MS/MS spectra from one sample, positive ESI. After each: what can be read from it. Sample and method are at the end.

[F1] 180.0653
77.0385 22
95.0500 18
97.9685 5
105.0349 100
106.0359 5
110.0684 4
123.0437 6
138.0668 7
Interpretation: The ion is C9H10NO3+. Class: Benzene and substituted derivatives. It comes off at 2.3 min.

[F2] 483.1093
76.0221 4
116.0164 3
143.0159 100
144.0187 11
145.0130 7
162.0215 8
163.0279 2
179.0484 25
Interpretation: Not annotated. It comes off at 2.6 min.

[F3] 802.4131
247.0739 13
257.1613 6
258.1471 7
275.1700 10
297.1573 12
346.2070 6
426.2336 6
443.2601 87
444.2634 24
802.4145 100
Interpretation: Unassigned. It comes off at 3.0 min.

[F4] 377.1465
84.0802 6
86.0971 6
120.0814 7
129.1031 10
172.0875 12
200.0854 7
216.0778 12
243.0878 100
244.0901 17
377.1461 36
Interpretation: C17H20N4O6, [M+H]+: Riboflavin or an isomer (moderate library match). Cc1cc2nc3c(=O)[nH]c(=O)nc-3n(CC(O)C(O)C(O)CO)c2cc1C. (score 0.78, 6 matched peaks). It comes off at 3.2 min.

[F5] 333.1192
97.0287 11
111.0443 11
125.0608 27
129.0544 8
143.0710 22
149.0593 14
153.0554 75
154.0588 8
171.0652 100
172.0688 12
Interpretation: The ion is C14H21O9+. It comes off at 3.4 min.

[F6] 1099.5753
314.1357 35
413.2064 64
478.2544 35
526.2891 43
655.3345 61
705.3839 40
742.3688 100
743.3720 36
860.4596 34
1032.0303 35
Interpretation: Unassigned. It comes off at 3.8 min.

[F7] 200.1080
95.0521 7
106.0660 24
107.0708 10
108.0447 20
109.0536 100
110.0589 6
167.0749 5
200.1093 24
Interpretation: Ion C13H14NO+, likely [M+H]+ of C13H13NO; structure open. It comes off at 5.3 min.

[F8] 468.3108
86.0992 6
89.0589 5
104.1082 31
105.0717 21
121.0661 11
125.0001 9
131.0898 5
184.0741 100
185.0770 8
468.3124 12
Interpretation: Fragments are those of a lysophosphatidylcholine. Mass fits LPC 14:0, C22H46NO7P, as [M+H]+. It comes off at 6.1 min.

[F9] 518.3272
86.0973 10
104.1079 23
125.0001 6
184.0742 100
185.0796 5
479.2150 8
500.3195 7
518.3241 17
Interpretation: Level 3: LPC 18:3 | C26H48NO7P | [M+H]+. Double-bond position and branching are not determined. It comes off at 6.2 min.

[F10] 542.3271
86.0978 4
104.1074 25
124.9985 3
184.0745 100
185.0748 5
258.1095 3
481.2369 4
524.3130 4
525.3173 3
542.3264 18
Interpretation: [M+H]+ of LPC 20:5, C28H48NO7P (rule-based lipid annotation). It comes off at 6.2 min.

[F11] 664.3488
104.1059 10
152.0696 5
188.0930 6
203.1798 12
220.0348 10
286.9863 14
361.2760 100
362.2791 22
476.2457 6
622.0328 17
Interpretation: The ion is C31H55NO12P+. It comes off at 6.2 min.

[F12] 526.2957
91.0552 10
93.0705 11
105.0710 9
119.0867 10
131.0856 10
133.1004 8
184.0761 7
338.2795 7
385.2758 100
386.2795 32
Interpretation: The ion is C27H45NO7P+. It comes off at 6.4 min.

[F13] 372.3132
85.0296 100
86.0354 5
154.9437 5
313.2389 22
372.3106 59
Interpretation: The ion is C21H42NO4+. Class: Fatty Acyls. It comes off at 6.4 min.

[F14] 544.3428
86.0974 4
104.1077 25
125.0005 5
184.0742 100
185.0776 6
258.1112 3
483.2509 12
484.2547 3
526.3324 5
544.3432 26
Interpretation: Level 3: LPC 20:4 | C28H50NO7P | [M+H]+. It comes off at 6.5 min.

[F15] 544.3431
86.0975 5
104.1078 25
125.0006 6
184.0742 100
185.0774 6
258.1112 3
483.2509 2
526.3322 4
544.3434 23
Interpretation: Level 3: LPC 20:4 | C28H50NO7P | [M+H]+. Double-bond position and branching are not determined. It comes off at 6.5 min.

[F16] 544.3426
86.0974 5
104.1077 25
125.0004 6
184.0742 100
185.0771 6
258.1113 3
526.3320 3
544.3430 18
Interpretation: lysophosphatidylcholine; LPC 20:4; C28H50NO7P; [M+H]+. Double-bond position and branching are not determined. It comes off at 6.5 min.

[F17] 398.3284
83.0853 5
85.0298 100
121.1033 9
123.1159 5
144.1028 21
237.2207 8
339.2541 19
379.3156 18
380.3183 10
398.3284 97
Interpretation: CAR 16:1, C23H43NO4, [M+H]+; acylcarnitine by its class-specific fragments. Double-bond position and branching are not determined. It comes off at 6.6 min.

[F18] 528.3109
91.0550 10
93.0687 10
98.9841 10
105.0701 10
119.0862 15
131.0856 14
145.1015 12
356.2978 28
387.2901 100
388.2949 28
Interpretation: LPE 22:5, C27H46NO7P, [M+H]+; lysophosphatidylethanolamine by its class-specific fragments. The chain is known only by its carbons and double bonds. It comes off at 6.6 min.

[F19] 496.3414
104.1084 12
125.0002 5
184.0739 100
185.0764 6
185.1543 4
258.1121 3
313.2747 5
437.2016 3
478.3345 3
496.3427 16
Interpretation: Lipid: LPC 16:0 (C24H50NO7P, [M+H]+). Branching and the place of the chain on the backbone are not determined. It comes off at 6.6 min.

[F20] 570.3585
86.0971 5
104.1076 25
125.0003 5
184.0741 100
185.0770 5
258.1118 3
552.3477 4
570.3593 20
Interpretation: Fragments are those of a lysophosphatidylcholine. Mass fits LPC 22:5, C30H52NO7P, as [M+H]+. It comes off at 6.6 min.

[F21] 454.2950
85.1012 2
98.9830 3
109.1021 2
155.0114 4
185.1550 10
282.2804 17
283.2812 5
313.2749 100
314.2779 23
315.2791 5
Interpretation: Lipid: LPE 16:0 (C21H44NO7P, [M+H]+). The spectrum gives chain length, not branching or attachment site. It comes off at 6.6 min.

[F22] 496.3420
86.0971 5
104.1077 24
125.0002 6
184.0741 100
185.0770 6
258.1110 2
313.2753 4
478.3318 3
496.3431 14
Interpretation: Lipid: LPC 16:0 (C24H50NO7P, [M+H]+). Branching and the place of the chain on the backbone are not determined. It comes off at 6.7 min.

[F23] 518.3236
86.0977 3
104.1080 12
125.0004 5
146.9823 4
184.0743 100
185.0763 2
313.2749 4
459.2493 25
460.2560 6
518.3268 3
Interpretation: The ion is C24H50NNaO7P+. Class: Glycerophospholipids. It comes off at 6.7 min.

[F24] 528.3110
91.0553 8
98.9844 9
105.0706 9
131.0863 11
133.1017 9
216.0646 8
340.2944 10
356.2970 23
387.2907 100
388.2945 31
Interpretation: [M+H]+ of LPE 22:5, C27H46NO7P (rule-based lipid annotation). Double-bond position and branching are not determined. It comes off at 6.7 min.

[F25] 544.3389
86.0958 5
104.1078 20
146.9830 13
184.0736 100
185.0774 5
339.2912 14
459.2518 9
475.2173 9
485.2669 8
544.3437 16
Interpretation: The ion is C26H52NNaO7P+. Class: Glycerophospholipids. It comes off at 6.8 min.

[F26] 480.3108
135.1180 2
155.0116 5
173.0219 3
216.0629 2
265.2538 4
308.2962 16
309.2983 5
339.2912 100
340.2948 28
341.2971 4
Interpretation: LPE 18:1, C23H46NO7P, [M+H]+; lysophosphatidylethanolamine by its class-specific fragments. The chain is known only by its carbons and double bonds. It comes off at 6.8 min.

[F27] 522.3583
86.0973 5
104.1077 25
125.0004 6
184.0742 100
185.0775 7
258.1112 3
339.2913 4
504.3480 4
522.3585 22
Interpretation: [M+H]+ of LPC 18:1, C26H52NO7P (rule-based lipid annotation). Double-bond position and branching are not determined. It comes off at 6.8 min.

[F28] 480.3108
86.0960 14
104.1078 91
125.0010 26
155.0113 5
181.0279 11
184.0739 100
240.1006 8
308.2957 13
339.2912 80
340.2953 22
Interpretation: The ion is C23H47NO7P+. Class: Glycerophospholipids. It comes off at 6.8 min.

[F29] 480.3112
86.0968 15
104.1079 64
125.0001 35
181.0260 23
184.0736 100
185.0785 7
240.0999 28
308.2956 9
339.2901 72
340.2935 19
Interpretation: The ion is C23H47NO7P+. It comes off at 6.9 min.

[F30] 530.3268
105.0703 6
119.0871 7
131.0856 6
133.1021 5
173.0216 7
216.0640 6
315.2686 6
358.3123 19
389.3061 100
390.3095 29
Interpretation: LPE 22:4, C27H48NO7P, [M+H]+; lysophosphatidylethanolamine by its class-specific fragments. It comes off at 6.9 min.

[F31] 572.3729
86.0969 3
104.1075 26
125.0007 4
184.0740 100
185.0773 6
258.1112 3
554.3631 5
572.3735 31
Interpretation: lysophosphatidylcholine; LPC 22:4; C30H54NO7P; [M+H]+. Double-bond position and branching are not determined. It comes off at 6.9 min.

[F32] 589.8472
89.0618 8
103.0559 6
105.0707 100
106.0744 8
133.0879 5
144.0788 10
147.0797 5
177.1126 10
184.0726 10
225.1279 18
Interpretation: Unknown. It comes off at 7.0 min.

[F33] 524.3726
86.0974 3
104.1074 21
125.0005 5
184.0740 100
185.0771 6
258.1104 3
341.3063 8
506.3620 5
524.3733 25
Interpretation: LPC 18:0, C26H54NO7P, [M+H]+; lysophosphatidylcholine by its class-specific fragments. It comes off at 7.3 min.

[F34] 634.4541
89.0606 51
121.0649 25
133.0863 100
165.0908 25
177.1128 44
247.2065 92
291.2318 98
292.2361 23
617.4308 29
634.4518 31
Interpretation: [M+NH4]+ of C33H60O10. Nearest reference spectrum Nonoxynol-9, CCCCCCCCCc1ccc(OCCOCCOCCOCCOCCOCCOCCOCCOCCO)cc1; the fit is partial, so an isomer is as likely. Belongs to Phenol ethers. It comes off at 7.3 min.

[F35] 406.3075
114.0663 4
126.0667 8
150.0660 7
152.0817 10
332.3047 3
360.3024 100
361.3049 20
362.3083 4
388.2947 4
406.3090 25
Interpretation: Ion C23H40N3O3+, likely [M+H]+ of C23H39N3O3; structure open. It comes off at 7.3 min.

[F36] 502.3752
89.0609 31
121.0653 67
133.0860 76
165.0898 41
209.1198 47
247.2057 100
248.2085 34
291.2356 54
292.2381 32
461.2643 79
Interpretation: Not annotated. It comes off at 7.4 min.

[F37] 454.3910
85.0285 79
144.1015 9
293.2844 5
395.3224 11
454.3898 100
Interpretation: The ion is C27H52NO4+. It comes off at 7.8 min.

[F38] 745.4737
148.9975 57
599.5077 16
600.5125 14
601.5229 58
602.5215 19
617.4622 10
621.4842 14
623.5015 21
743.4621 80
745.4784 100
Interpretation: No confident match or formula. It comes off at 9.1 min.

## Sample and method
Source given for the study: food metagenome
Instrument: maXis
Study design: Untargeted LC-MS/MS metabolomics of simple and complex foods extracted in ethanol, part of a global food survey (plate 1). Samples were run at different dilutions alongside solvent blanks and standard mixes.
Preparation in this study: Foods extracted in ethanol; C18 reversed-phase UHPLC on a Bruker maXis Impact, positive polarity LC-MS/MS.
Dose: 10x dilution
Material: food
Method: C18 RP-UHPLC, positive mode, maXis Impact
Extract: ethanol
Title: FOOD Project - Plate 1
MassIVE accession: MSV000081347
